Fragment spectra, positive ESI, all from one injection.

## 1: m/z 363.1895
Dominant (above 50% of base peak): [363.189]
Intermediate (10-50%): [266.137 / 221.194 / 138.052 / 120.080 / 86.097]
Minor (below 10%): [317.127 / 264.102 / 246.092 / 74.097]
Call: C17H28N2NaO5+; most likely C17H28N2O5 as [M+Na]+. No structure assigned. This ion alone may not settle the call. Confidence 0.93. Observed at 3.8 min.

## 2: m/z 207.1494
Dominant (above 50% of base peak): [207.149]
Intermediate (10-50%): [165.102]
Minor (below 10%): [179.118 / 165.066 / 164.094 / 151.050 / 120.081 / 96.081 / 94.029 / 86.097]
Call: C12H19N2O+; most likely C12H18N2O as [M+H]+. No structure assigned. Confidence 0.72. Observed at 3.1 min.
Ranked candidates: 6-[(E)-but-2-en-2-yl]-3-(2-methylpropyl)-1H-pyrazin-2-one, CC=C(C)c1cnc(CC(C)C)c(=O)[nH]1 as [M+H]+: 9%; Aspergillic acid, CCC(C)c1cnc(CC(C)C)c(=O)n1O as [M+H-H2O]+: 4%; other: 87%

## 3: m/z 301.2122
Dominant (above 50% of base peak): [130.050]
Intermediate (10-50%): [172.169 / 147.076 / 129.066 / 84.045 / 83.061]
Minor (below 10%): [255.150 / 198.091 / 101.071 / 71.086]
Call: Putatively Gln-C10:0 (C15H28N2O4, [M+H]+): C(N)(=O)CCC(NC(=O)CCCCCCCCC)C(=O)O. Observed at 3.6 min.

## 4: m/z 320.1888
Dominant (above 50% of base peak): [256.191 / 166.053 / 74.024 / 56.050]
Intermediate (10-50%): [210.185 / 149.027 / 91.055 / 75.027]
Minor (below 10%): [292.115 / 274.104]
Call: Assigned ions: 256.191 C14H26NO3+, 166.053 C5H12NO3S+, 74.024 C2H4NO2+. C15H30NO4S+; most likely C15H29NO4S as [M+H]+. No structure assigned. Likely class: Carboxylic acids and derivatives. Confidence 0.95. Observed at 3.6 min.
Ranked candidates for C15H29NO4S [M+H]+: 2-(decanoylamino)-4-methylsulfinylbutanoic acid, CCCCCCCCCC(=O)NC(CCS(C)=O)C(=O)O (in silico): 12%; other: 88%

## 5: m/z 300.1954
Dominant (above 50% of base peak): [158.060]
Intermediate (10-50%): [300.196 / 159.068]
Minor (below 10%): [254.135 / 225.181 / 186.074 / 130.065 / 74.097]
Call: Ion formula C19H26NO2+; adduct and structure open. Confidence 0.99. Observed at 4.0 min.

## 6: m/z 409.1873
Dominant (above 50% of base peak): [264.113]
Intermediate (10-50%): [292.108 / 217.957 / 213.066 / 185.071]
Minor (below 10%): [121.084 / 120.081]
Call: C22H25N4O4+; most likely C22H24N4O4 as [M+H]+. No structure assigned. Confidence 0.97. Observed at 3.2 min.

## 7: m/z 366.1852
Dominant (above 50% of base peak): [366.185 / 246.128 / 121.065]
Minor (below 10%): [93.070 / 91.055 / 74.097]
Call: Ion formula probably C26H24NO+. Confidence 0.57. Observed at 3.6 min.

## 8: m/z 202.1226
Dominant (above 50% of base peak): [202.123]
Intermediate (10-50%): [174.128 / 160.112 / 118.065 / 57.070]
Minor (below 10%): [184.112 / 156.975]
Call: C13H16NO+; most likely C13H15NO as [M+H]+. No structure assigned. Confidence 0.76. Observed at 3.8 min.

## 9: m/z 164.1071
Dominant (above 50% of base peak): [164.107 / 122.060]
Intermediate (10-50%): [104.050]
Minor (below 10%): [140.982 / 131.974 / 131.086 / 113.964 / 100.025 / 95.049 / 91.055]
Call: C10H14NO+; most likely C10H13NO as [M+H]+. No structure assigned. Confidence 0.99. Observed at 4.2 min.

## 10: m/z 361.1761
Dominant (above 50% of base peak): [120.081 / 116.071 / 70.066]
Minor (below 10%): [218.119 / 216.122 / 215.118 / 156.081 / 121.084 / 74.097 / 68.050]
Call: C19H25N2O5+; most likely C19H24N2O5 as [M+H]+. No structure assigned. Confidence 0.91. Observed at 3.5 min.

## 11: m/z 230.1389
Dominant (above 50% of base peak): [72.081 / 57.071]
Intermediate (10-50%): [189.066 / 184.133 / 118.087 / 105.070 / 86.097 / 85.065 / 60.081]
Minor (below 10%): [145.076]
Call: C11H20NO4+; most likely C11H19NO4 as [M+H]+. No structure assigned. Confidence 0.99. Observed at 3.3 min.
Ranked candidates for C11H19NO4 [M+H]+: CCC(C)C(=O)C(=O)NC(C(=O)O)C(C)C (in silico): 13%; 3-methyl-2-[(4-methyl-2-oxopentanoyl)amino]butanoic acid, CC(C)CC(=O)C(=O)NC(C(=O)O)C(C)C (in silico): 6%; other: 81%

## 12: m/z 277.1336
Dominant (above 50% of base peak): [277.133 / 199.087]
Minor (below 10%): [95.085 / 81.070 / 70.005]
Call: Fragment formulas: 199.087 C12H11N2O+, 95.085 C7H11+, 81.070 C6H9+. Ion formula C18H17N2O+; adduct and structure open. Confidence 0.94. Observed at 3.8 min.

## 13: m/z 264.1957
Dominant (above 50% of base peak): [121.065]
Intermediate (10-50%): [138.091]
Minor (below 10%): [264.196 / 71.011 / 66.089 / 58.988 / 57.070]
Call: Fragments: 138.091 C8H12NO+, 121.065 C8H9O+, 57.070 C4H9+. C16H25NO2, seen as [M+H]+; assigned to N-[2-(4-hydroxyphenyl)ethyl]octanamide, CCCCCCCC(=O)NCCc1ccc(O)cc1. Confidence 0.91. Observed at 4.1 min.
Ranked candidates for C16H25NO2 [M+H]+: N-[2-(4-hydroxyphenyl)ethyl]octanamide, CCCCCCCC(=O)NCCc1ccc(O)cc1: 91%; other: 9%

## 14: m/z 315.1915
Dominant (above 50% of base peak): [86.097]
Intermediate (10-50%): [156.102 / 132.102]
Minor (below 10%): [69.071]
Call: C15H27N2O5+; most likely C15H26N2O5 as [M+H]+. No structure assigned. Likely class: Carboxylic acids and derivatives. Confidence 0.98. Observed at 3.1 min.

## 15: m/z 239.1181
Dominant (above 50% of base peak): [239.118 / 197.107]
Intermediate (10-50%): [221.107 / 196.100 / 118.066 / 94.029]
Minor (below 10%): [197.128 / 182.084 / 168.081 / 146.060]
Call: Ion formula C15H15N2O+; adduct and structure open. Confidence 1.00. Observed at 3.7 min.

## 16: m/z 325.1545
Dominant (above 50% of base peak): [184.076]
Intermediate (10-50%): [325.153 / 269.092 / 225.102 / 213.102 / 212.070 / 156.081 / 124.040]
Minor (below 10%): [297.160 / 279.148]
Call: Best formula C19H20N2O3 as [M+H]+; not identified further. Observed at 3.5 min.

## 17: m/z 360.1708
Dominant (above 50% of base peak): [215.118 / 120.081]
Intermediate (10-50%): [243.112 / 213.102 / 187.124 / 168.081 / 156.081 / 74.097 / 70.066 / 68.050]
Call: C22H22N3O2+; most likely C22H21N3O2 as [M+H]+. No structure assigned. Confidence 0.96. Observed at 3.5 min.

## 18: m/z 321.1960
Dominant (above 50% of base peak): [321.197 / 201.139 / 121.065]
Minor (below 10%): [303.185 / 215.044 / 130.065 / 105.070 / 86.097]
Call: Fragments: 201.139 C13H17N2+, 121.065 C8H9O+, 105.070 C8H9+, 86.097 C5H12N+. Ion formula C21H25N2O+; adduct and structure open. Confidence 0.99. Observed at 3.0 min.

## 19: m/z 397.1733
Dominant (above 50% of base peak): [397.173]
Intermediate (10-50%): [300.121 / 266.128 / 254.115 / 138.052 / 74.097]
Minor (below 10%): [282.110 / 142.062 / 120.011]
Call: C20H26N2NaO5+; most likely C20H26N2O5 as [M+Na]+. No structure assigned. Confidence 0.98. Observed at 3.9 min.
Ranked candidates for C20H26N2O5 [M+Na]+: CC(C)CC(=O)C(=O)NC(Cc1ccccc1)C(=O)N1CCCC1C(=O)O (in silico): 7%; CCC(C)C(=O)C(=O)NC(Cc1ccccc1)C(=O)N1CCCC1C(=O)O (in silico): 6%; other: 87%

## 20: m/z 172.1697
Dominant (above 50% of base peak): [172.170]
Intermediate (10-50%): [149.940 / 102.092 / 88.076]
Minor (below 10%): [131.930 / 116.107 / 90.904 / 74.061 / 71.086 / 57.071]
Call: Main product ions: 102.092 C5H12NO+, 88.076 C4H10NO+. C10H22NO+; most likely C10H21NO as [M+H]+. No structure assigned. Confidence 0.99. Observed at 4.2 min.
Ranked candidates for C10H21NO [M+H]+: Decanamide, CCCCCCCCCC(N)=O: 49%; other: 51%

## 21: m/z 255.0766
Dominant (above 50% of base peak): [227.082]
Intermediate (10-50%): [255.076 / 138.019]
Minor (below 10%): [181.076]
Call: C14H11N2O3+; most likely C14H10N2O3 as [M+H]+. No structure assigned. Confidence 0.95. Observed at 3.4 min.

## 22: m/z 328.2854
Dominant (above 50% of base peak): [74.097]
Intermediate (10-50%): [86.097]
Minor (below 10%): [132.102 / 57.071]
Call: Peaks explained: 86.097 C5H12N+, 74.097 C4H12N+. C19H38NO3+; most likely C19H37NO3 as [M+H]+. No structure assigned. Likely class: Carboxylic acids and derivatives. Confidence 0.94. Observed at 4.3 min.

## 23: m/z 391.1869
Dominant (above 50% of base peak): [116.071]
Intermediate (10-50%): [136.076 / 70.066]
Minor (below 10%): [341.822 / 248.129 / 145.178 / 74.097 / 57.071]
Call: C20H27N2O6+; most likely C20H26N2O6 as [M+H]+. No structure assigned. Confidence 0.99. Observed at 3.1 min.
Ranked candidates for C20H26N2O6 [M+H]+: CC(C)CC(=O)C(=O)NC(Cc1ccc(O)cc1)C(=O)N1CCCC1C(=O)O (in silico): 14%; CCC(C)C(=O)C(=O)NC(Cc1ccc(O)cc1)C(=O)N1CCCC1C(=O)O (in silico): 7%; other: 79%

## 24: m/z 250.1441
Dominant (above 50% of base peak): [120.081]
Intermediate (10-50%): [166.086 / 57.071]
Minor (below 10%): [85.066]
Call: Assigned ions: 166.086 C9H12NO2+, 120.081 C8H10N+. Ion formula C14H20NO3+; adduct and structure open. Likely class: Carboxylic acids and derivatives. Confidence 1.00. Observed at 4.0 min.

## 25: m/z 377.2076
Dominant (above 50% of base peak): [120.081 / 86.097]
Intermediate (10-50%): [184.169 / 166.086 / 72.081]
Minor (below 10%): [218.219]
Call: C20H29N2O5+; most likely C20H28N2O5 as [M+H]+. No structure assigned. Confidence 0.98. Observed at 4.2 min.

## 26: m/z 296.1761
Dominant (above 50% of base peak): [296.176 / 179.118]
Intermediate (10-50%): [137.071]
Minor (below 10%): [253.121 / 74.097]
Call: C18H22N3O+; most likely C18H21N3O as [M+H]+. No structure assigned. Likely class: Indoles and derivatives. Confidence 0.93. Observed at 3.8 min.
Ranked candidates for C18H21N3O [M+H]+: COc1nc(CC(C)C)cnc1Cc1c[nH]c2ccccc12: 20%; Cc1nc(CC(C)C)c(=O)[nH]c1Cc1c[nH]c2ccccc12 (in silico): 7%; CC(C)C(C)c1ncc(Cc2c[nH]c3ccccc23)[nH]c1=O (in silico): 5%; other: 68%

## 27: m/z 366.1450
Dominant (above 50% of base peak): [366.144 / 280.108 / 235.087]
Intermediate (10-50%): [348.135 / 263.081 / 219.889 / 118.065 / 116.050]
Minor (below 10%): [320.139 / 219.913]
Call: C20H20N3O4+; most likely C20H19N3O4 as [M+H]+. No structure assigned. Confidence 0.90. Observed at 4.1 min.

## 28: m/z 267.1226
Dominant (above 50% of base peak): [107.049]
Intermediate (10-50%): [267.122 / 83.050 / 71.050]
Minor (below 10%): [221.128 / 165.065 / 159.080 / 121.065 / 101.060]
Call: Fragments: 159.080 C11H11O+, 107.049 C7H7O+, 83.050 C5H7O+, 71.050 C4H7O+. Ion formula C14H19O5+; adduct and structure open. Confidence 0.99. Observed at 3.3 min.

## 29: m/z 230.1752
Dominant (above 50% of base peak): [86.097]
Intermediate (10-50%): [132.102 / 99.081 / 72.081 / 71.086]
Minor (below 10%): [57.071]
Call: Main product ions: 132.102 C6H14NO2+, 86.097 C5H12N+. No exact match. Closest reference: Leu-C7:0, CCCCCCC(=O)NC(CC(C)C)C(=O)O ([M+H]+ 244.1907), shifted by -14.0157 (-CH2). So [M+H]+ of C12H23NO3. Most simply one CH2 fewer (demethylated form or lower homolog), position undetermined. Observed at 3.4 min.

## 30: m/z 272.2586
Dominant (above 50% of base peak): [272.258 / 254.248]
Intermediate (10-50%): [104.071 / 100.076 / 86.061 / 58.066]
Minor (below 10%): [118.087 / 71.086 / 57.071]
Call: Fragment formulas: 254.248 C16H32NO+, 104.071 C4H10NO2+, 100.076 C5H10NO+, 86.061 C4H8NO+. C16H34NO2+; most likely C16H33NO2 as [M+H]+. No structure assigned. Confidence 0.79. Observed at 4.2 min.
Ranked candidates for C16H33NO2 [M+H]+: CCCCCCCCCCCCN1CCOC(O)C1 (in silico): 11%; other: 89%

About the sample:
Sample origin: Bacillus subtilis
Sample metadata: treatment: untreated control
Study: ChemProp2-Xenobiotic Metabolism
